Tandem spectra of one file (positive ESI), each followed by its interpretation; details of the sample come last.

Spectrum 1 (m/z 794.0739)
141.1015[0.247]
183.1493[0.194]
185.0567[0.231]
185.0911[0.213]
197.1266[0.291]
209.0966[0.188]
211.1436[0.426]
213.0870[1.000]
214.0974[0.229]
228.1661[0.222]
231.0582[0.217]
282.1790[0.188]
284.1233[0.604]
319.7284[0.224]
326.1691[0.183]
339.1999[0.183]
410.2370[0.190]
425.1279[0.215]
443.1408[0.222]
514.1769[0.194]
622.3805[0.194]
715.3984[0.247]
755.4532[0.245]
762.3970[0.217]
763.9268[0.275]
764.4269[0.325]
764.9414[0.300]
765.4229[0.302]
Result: Unassigned. Eluted at 244 s.

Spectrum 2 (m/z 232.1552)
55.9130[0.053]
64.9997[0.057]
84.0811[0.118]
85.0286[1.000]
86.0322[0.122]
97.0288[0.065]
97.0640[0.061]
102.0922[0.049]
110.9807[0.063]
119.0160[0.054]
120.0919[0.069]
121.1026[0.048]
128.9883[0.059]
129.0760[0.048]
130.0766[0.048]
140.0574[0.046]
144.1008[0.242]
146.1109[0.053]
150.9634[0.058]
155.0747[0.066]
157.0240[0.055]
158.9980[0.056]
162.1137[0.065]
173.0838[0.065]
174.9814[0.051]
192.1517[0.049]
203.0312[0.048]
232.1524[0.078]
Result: Ion formula C11H22NO4+; adduct and structure open. Eluted at 40 s.
Peak formulas, by exact mass: 84.0811 C5H10N+; 85.0286 C4H5O2+; 97.0288 C5H5O2+; 97.0640 C6H9O+; 102.0922 C5H12NO+; 121.1026 C9H13+; 144.1008 C7H14NO2+ loss of C4H8O2; 162.1137 C7H16NO3+ loss of C4H6O; 232.1524 precursor

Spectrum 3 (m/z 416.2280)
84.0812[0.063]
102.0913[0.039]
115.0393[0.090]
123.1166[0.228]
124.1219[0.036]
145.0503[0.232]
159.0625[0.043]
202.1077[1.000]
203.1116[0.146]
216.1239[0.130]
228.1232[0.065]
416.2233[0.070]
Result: Ion C20H34NO8+, likely [M+H]+ of C20H33NO8; structure open. Eluted at 176 s.
Structure candidates for C20H33NO8 [M+H]+, most likely first: COC(=O)CCC(=O)OC1CC(C)(C)N(CCOC(=O)CCC(=O)O)C(C)(C)C1 (in silico) (21%); other (79%)
Peak formulas, by exact mass: 84.0812 C5H10N+; 115.0393 C5H7O3+; 123.1166 C9H15+; 145.0503 C6H9O4+; 202.1077 C9H16NO4+; 216.1239 C10H18NO4+; 228.1232 C11H18NO4+

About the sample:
Organism: Homo sapiens
Acquired on: maXis
Method: RPLC positive mode, maXis impact HD
Material: breast milk
Dataset: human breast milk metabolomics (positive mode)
